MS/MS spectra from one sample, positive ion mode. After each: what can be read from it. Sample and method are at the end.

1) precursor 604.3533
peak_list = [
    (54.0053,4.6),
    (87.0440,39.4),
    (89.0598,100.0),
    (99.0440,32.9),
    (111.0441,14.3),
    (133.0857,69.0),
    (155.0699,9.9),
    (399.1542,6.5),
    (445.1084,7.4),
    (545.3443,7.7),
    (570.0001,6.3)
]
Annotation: Likely formula C26H50O14 ([M+NH4]+, ion C26H54NO14+). (p = 0.91). tR 176 s.
Fragment ions: m/z 87.0440 C4H7O2+ | m/z 89.0598 C4H9O2+ | m/z 99.0440 C5H7O2+ | m/z 111.0441 C6H7O2+ | m/z 155.0699 C8H11O3+
Candidates for C26H50O14 [M+NH4]+, with the chance of each: OCCOCCOCCOCCOCCOC1COC2C(OCCOCCOCCOCCOCCO)COC12 (in silico) 0.11 | OCCOCCOCCOCCOCCOCCOC1COC2C(OCCOCCOCCOCCO)COC12 (in silico) 0.04 | none of these 0.85

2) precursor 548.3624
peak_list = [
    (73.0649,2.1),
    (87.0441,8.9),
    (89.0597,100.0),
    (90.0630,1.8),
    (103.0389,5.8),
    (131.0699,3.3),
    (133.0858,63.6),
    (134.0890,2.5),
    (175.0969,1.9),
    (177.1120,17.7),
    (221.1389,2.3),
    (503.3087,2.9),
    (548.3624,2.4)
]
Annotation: Likely formula C24H50O12 ([M+NH4]+, ion C24H54NO12+). Class: Organooxygen compounds. (p = 0.94). tR 171 s.
Fragment ions: m/z 87.0441 C4H7O2+ | m/z 89.0597 C4H9O2+ | m/z 103.0389 C4H7O3+ | m/z 177.1120 C8H17O4+ | m/z 548.3624 C24H54NO12+ precursor
Candidates for C24H50O12 [M+NH4]+, with the chance of each: CCOCCOCCOCCOCCOCCOCCOCCOCCOCCOCCOCCO (in silico) 0.13 | none of these 0.87

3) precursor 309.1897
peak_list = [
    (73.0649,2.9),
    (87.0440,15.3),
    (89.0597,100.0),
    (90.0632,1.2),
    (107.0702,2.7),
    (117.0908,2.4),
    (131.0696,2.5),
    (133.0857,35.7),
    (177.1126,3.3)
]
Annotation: Likely formula C14H28O7 ([M+H]+, ion C14H29O7+). (p = 0.91). tR 171 s.
Fragment ions: m/z 87.0440 C4H7O2+ | m/z 89.0597 C4H9O2+
Candidates, with the chance of each: 21-Crown-7, C1COCCOCCOCCOCCOCCOCCO1 as [M+H]+ 0.41 | heptaethylene glycol, OCCOCCOCCOCCOCCOCCOCCO as [M+H-H2O]+ 0.40 | none of these 0.19

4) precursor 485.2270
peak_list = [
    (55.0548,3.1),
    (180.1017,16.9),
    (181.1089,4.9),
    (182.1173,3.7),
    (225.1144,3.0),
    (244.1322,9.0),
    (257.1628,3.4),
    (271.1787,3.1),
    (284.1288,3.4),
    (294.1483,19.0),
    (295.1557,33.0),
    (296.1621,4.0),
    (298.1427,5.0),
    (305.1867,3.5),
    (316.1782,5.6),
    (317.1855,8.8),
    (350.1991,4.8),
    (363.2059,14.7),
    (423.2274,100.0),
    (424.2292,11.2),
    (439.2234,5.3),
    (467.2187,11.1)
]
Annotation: Level 4: C26H33N2O7+. tR 164 s.
Fragment ions: m/z 180.1017 C10H14NO2+ | m/z 244.1322 C15H18NO2+ | m/z 294.1483 C19H20NO2+ | m/z 295.1557 C19H21NO2+• | m/z 298.1427 C18H20NO3+ | m/z 317.1855 C18H25N2O3+ | m/z 363.2059 C23H27N2O2+ | m/z 423.2274 C25H31N2O4+ | m/z 439.2234 C25H31N2O5+ | m/z 467.2187 C26H31N2O6+

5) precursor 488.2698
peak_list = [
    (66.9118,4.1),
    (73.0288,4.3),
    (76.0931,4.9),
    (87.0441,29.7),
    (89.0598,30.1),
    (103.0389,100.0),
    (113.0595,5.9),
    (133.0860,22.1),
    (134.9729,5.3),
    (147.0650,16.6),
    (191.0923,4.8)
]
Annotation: Likely formula C20H38O12 ([M+NH4]+, ion C20H42NO12+). Class: Carboxylic acids and derivatives. (p = 0.95). tR 163 s.
Fragment ions: m/z 73.0288 C3H5O2+ | m/z 87.0441 C4H7O2+ | m/z 89.0598 C4H9O2+ | m/z 103.0389 C4H7O3+ | m/z 113.0595 C6H9O2+ | m/z 147.0650 C6H11O4+ | m/z 191.0923 C8H15O5+
Candidates for C20H38O12 [M+NH4]+, with the chance of each: COC(=O)CCOCCOCCOCCOCCOCCOCCOCCOCC(=O)O 0.25 | CC(=O)OCCOCCOCCOCCOCCOCCOCCOCCOCC(=O)O 0.17 | O=CCOCCOCCOCCOCCOCCOCCOCCOCCOCC(=O)O (in silico) 0.03 | none of these 0.55

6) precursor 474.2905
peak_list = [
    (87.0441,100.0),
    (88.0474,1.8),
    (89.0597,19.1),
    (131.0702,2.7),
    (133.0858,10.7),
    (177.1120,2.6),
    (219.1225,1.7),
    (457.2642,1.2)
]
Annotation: Likely formula C20H40O11 ([M+NH4]+, ion C20H44NO11+). Class: Organooxygen compounds. (p = 1.00). tR 185 s.
Fragment ions: m/z 87.0441 C4H7O2+ | m/z 89.0597 C4H9O2+
Candidates for C20H40O11 [M+NH4]+, with the chance of each: CC(=O)OCCOCCOCCOCCOCCOCCOCCOCCOCCO (in silico) 0.23 | none of these 0.77

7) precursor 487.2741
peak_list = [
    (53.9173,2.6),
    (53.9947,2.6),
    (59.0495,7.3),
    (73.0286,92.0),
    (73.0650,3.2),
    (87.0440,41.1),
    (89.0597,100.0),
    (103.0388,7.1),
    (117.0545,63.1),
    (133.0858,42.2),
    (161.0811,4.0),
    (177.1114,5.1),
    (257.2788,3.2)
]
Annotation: Ion formula probably C21H43O12+. (p = 0.54). tR 185 s.
Fragment ions: m/z 59.0495 C3H7O+ | m/z 73.0286 C3H5O2+ | m/z 87.0440 C4H7O2+ | m/z 89.0597 C4H9O2+ | m/z 103.0388 C4H7O3+ | m/z 117.0545 C5H9O3+ | m/z 161.0811 C7H13O4+ | m/z 177.1114 C8H17O4+
Candidates for C21H42O12 [M+H]+, with the chance of each: O=COCCOCCOCCOCCOCCOCCOCCOCCOCCOCCO (in silico) 0.14 | none of these 0.86

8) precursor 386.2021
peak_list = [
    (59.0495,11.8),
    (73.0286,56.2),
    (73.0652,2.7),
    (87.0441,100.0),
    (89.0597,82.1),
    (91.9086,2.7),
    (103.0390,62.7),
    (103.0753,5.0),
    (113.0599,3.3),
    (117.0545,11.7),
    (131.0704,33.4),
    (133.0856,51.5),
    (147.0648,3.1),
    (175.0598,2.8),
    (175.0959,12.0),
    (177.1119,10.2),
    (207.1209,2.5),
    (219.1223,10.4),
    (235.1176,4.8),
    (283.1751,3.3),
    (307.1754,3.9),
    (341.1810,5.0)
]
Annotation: Likely formula C15H28O10 ([M+NH4]+, ion C15H32NO10+). (p = 0.93). tR 163 s.
Fragment ions: m/z 59.0495 C3H7O+ | m/z 73.0286 C3H5O2+ | m/z 87.0441 C4H7O2+ | m/z 89.0597 C4H9O2+ | m/z 103.0390 C4H7O3+ | m/z 103.0753 C5H11O2+ | m/z 117.0545 C5H9O3+ | m/z 131.0704 C6H11O3+ | m/z 175.0959 C8H15O4+ | m/z 177.1119 C8H17O4+ | m/z 219.1223 C10H19O5+ | m/z 235.1176 C10H19O6+ | m/z 341.1810 C14H29O9+

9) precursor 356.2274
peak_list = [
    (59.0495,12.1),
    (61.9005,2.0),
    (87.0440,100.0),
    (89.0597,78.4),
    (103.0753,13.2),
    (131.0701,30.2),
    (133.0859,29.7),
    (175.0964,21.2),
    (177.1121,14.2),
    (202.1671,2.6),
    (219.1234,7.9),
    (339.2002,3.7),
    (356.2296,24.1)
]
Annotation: Likely formula C15H30O8 ([M+NH4]+, ion C15H34NO8+). (p = 0.92). tR 168 s.
Fragment ions: m/z 59.0495 C3H7O+ | m/z 87.0440 C4H7O2+ | m/z 89.0597 C4H9O2+ | m/z 103.0753 C5H11O2+ | m/z 131.0701 C6H11O3+ | m/z 175.0964 C8H15O4+ | m/z 177.1121 C8H17O4+ | m/z 356.2296 C15H34NO8+ precursor
Candidates for C15H30O8 [M+NH4]+, with the chance of each: COCCOCCOCCOCCOCCOCCC(=O)OC 0.40 | COCCOCCOCCOCCOCCOCCOCC=O 0.04 | none of these 0.56

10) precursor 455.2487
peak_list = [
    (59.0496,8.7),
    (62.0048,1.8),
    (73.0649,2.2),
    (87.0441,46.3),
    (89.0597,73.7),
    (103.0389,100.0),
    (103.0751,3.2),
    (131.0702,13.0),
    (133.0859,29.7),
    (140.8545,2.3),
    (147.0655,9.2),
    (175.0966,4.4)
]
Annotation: The ion is C20H39O11+. (p = 0.99). tR 167 s.
Fragment ions: m/z 59.0496 C3H7O+ | m/z 87.0441 C4H7O2+ | m/z 89.0597 C4H9O2+ | m/z 103.0389 C4H7O3+ | m/z 131.0702 C6H11O3+ | m/z 147.0655 C6H11O4+ | m/z 175.0966 C8H15O4+
Candidates for C20H38O11 [M+H]+, with the chance of each: O=C1COCCOCCOCCOCCOCCOCCOCCOCCOCCO1 (in silico) 0.13 | COC(=O)CCOCCOCCOCCOCCOCCOCCOCCC(=O)OC 0.09 | none of these 0.78

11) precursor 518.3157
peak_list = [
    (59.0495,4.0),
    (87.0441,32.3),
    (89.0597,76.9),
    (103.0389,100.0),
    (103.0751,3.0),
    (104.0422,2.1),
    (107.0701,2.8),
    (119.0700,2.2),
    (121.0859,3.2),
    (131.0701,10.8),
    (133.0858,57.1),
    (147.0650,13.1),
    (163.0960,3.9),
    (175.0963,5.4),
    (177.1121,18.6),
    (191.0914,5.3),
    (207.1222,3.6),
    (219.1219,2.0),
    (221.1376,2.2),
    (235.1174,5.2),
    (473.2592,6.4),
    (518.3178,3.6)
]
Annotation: Likely formula C22H44O12 ([M+NH4]+, ion C22H48NO12+). Class: Carboxylic acids and derivatives. (p = 0.94). tR 167 s.
Fragment ions: m/z 87.0441 C4H7O2+ | m/z 89.0597 C4H9O2+ | m/z 103.0389 C4H7O3+ | m/z 131.0701 C6H11O3+ | m/z 147.0650 C6H11O4+ | m/z 175.0963 C8H15O4+ | m/z 177.1121 C8H17O4+ | m/z 191.0914 C8H15O5+ | m/z 235.1174 C10H19O6+ | m/z 473.2592 C20H41O12+ | m/z 518.3178 C22H48NO12+ precursor
Candidates for C22H44O12 [M+NH4]+, with the chance of each: CCOC(=O)COCCOCCOCCOCCOCCOCCOCCOCCOCCO (in silico) 0.20 | COC(=O)CCOCCOCCOCCOCCOCCOCCOCCOCCOCCO 0.03 | none of these 0.77

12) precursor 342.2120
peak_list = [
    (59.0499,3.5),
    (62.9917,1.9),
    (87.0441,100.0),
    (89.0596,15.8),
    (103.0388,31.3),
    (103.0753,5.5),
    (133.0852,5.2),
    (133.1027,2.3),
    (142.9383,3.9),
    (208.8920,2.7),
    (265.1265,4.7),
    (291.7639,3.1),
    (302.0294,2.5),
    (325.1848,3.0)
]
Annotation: Likely formula C14H28O8 ([M+NH4]+, ion C14H32NO8+). (p = 0.98). tR 162 s.
Fragment ions: m/z 87.0441 C4H7O2+ | m/z 89.0596 C4H9O2+ | m/z 103.0388 C4H7O3+ | m/z 103.0753 C5H11O2+
Candidates for C14H28O8 [M+NH4]+, with the chance of each: COCCOCCOCCOCCOCCOCC(=O)OC 0.19 | formylmethyl hexaethylene glycol, O=CCOCCOCCOCCOCCOCCOCCO 0.04 | COC(=O)CCOCCOCCOCCOCCOCCO 0.04 | none of these 0.73

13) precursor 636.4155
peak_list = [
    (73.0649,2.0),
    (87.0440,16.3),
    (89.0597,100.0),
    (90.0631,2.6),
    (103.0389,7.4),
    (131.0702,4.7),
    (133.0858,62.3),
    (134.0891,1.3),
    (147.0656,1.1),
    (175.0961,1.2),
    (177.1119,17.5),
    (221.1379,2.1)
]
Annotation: Likely formula C28H58O14 ([M+NH4]+, ion C28H62NO14+). Class: Organooxygen compounds. (p = 0.94). tR 182 s.
Fragment ions: m/z 87.0440 C4H7O2+ | m/z 89.0597 C4H9O2+ | m/z 103.0389 C4H7O3+ | m/z 131.0702 C6H11O3+ | m/z 177.1119 C8H17O4+
Candidates for C28H58O14 [M+NH4]+, with the chance of each: CCOCCOCCOCCOCCOCCOCCOCCOCCOCCOCCOCCOCCOCCO 0.19 | OCCOCCOCCOCCOCCOCCOCCCCOCCOCCOCCOCCOCCOCCO (in silico) 0.13 | none of these 0.68

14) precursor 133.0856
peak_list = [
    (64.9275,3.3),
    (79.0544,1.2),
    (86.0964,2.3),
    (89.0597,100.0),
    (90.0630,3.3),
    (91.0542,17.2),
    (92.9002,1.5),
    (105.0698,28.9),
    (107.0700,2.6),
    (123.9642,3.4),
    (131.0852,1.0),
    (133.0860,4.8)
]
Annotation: The ion is C6H13O3+. Possibly formed in the source. (p = 0.99). tR 164 s.
Fragment ions: m/z 89.0597 C4H9O2+

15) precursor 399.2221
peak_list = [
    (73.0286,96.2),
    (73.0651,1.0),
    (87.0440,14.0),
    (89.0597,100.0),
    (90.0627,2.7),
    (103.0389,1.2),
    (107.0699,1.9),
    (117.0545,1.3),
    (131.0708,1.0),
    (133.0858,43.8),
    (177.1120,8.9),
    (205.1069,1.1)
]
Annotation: Likely formula C17H34O10 ([M+H]+, ion C17H35O10+). (p = 0.93). tR 170 s.
Fragment ions: m/z 73.0286 C3H5O2+ | m/z 87.0440 C4H7O2+ | m/z 89.0597 C4H9O2+ | m/z 177.1120 C8H17O4+
Candidates for C17H34O10 [M+H]+, with the chance of each: O=COCCOCCOCCOCCOCCOCCOCCOCCO (in silico) 0.17 | O=C(O)CCOCCOCCOCCOCCOCCOCCOCCO 0.15 | none of these 0.68

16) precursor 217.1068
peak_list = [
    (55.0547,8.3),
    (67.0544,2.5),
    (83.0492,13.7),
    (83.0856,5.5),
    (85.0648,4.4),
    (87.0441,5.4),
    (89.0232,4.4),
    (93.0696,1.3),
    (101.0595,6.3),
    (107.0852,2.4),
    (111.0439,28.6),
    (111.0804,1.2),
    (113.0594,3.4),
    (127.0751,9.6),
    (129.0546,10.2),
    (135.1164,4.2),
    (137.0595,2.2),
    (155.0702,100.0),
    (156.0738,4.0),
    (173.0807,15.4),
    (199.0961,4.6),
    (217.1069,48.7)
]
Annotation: The ion is C10H17O5+. (p = 0.90). tR 167 s.
Fragment ions: m/z 55.0547 C4H7+ | m/z 83.0492 C5H7O+ | m/z 83.0856 C6H11+ | m/z 85.0648 C5H9O+ | m/z 87.0441 C4H7O2+ | m/z 89.0232 C3H5O3+ | m/z 101.0595 C5H9O2+ | m/z 111.0439 C6H7O2+ | m/z 127.0751 C7H11O2+ | m/z 129.0546 C6H9O3+ | m/z 155.0702 C8H11O3+ | m/z 173.0807 C8H13O4+ | m/z 199.0961 C10H15O4+ | m/z 217.1069 C10H17O5+ precursor

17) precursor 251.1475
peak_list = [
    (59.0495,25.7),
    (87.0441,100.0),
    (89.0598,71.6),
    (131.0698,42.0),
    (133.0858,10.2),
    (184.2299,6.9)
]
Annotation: Likely formula C11H22O6 ([M+H]+, ion C11H23O6+). (p = 0.98). tR 160 s.
Fragment ions: m/z 59.0495 C3H7O+ | m/z 87.0441 C4H7O2+ | m/z 89.0598 C4H9O2+ | m/z 131.0698 C6H11O3+
Candidates for C11H22O6 [M+H]+, with the chance of each: methyl 3-[2-[2-(2-methoxyethoxy)ethoxy]ethoxy]propanoate, COCCOCCOCCOCCC(=O)OC 0.11 | none of these 0.89

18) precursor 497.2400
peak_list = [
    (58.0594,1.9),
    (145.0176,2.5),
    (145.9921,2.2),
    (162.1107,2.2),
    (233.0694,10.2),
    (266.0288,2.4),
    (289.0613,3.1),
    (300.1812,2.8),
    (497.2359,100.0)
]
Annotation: Unknown. tR 166 s.

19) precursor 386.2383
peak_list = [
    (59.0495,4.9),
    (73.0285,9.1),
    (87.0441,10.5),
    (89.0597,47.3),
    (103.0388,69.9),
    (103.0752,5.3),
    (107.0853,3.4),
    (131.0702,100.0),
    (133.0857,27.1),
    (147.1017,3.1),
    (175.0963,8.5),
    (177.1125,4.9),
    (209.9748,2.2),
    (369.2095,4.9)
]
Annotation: Likely formula C16H32O9 ([M+NH4]+, ion C16H36NO9+). Class: Carboxylic acids and derivatives. (p = 0.98). tR 183 s.
Fragment ions: m/z 59.0495 C3H7O+ | m/z 73.0285 C3H5O2+ | m/z 87.0441 C4H7O2+ | m/z 89.0597 C4H9O2+ | m/z 103.0388 C4H7O3+ | m/z 103.0752 C5H11O2+ | m/z 131.0702 C6H11O3+ | m/z 175.0963 C8H15O4+ | m/z 177.1125 C8H17O4+
Candidates for C16H32O9 [M+NH4]+, with the chance of each: CCOC(=O)COCCOCCOCCOCCOCCOCCO 0.49 | OCCOCCOC=COCCOCCOCCOCCOCCO (in silico) 0.03 | none of these 0.48

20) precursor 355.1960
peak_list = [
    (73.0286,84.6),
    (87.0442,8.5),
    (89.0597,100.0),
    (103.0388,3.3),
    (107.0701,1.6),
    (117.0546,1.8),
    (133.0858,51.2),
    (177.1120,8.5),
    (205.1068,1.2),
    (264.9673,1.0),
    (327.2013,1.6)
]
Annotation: Likely formula C15H30O9 ([M+H]+, ion C15H31O9+). Class: Carboxylic acids and derivatives. (p = 0.98). tR 160 s.
Fragment ions: m/z 73.0286 C3H5O2+ | m/z 87.0442 C4H7O2+ | m/z 89.0597 C4H9O2+ | m/z 177.1120 C8H17O4+
Candidates for C15H30O9 [M+H]+, with the chance of each: O=COCCOCCOCCOCCOCCOCCOCCO (in silico) 0.22 | none of these 0.78

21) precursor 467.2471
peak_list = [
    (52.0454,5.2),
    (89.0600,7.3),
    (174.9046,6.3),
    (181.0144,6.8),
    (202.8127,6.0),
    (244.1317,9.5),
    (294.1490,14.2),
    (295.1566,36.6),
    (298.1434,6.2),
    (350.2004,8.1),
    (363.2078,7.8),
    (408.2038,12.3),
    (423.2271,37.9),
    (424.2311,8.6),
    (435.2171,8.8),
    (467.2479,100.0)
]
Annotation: No confident match or formula. tR 163 s.

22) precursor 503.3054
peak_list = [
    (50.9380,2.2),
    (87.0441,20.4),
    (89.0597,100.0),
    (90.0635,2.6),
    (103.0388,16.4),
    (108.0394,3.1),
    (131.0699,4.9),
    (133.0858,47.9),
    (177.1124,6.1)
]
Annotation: Level 2: undecaethylene glycol | C22H46O12 | [M+H]+ | OCCOCCOCCOCCOCCOCCOCCOCCOCCOCCOCCO. (Organic oxygen compounds > Organooxygen compounds). tR 162 s.
Fragment ions: m/z 87.0441 C4H7O2+ | m/z 89.0597 C4H9O2+ | m/z 131.0699 C6H11O3+ | m/z 177.1124 C8H17O4+

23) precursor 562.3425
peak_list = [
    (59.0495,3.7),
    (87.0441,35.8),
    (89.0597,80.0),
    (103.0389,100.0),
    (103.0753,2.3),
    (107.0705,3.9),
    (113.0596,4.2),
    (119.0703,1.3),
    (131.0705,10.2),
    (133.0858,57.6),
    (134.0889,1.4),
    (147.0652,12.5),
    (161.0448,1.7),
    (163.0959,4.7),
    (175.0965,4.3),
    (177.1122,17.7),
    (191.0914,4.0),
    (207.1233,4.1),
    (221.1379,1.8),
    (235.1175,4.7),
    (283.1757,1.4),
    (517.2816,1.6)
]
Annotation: Likely formula C24H48O13 ([M+NH4]+, ion C24H52NO13+). Class: Carboxylic acids and derivatives. (p = 0.99). tR 174 s.
Fragment ions: m/z 87.0441 C4H7O2+ | m/z 89.0597 C4H9O2+ | m/z 103.0389 C4H7O3+ | m/z 113.0596 C6H9O2+ | m/z 131.0705 C6H11O3+ | m/z 147.0652 C6H11O4+ | m/z 163.0959 C7H15O4+ | m/z 175.0965 C8H15O4+ | m/z 177.1122 C8H17O4+ | m/z 207.1233 C9H19O5+ | m/z 235.1175 C10H19O6+
Candidates for C24H48O13 [M+NH4]+, with the chance of each: CCOC(=O)COCCOCCOCCOCCOCCOCCOCCOCCOCCOCCO (in silico) 0.19 | COC(=O)CCOCCOCCOCCOCCOCCOCCOCCOCCOCCOCCO 0.03 | none of these 0.78

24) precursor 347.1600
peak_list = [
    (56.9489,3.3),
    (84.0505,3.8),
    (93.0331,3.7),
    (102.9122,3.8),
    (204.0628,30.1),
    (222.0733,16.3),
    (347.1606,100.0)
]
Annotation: Unknown. tR 175 s.

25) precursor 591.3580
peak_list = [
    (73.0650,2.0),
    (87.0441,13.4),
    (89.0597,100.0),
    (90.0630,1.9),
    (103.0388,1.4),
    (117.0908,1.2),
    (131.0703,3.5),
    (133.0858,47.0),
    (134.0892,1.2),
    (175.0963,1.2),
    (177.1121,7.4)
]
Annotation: Neutral formula C26H54O14 ([M+H]+); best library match HO-PEG13-OH, SMILES OCCOCCOCCOCCOCCOCCOCCOCCOCCOCCOCCOCCOCCO. tR 182 s.
Fragment ions: m/z 87.0441 C4H7O2+ | m/z 89.0597 C4H9O2+ | m/z 117.0908 C6H13O2+ | m/z 131.0703 C6H11O3+ | m/z 175.0963 C8H15O4+ | m/z 177.1121 C8H17O4+

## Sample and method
Organism: Homo sapiens
Instrument: Q Exactive
Preparation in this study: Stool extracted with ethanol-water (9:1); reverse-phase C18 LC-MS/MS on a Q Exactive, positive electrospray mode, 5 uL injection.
Sample: time: visit 2; treatment: baseline (normal sleep); material: stool; extract: ethanol-water (9:1); method: C18 reverse phase, positive mode, Q Exactive
Project: ONR Primary - Stool
MassIVE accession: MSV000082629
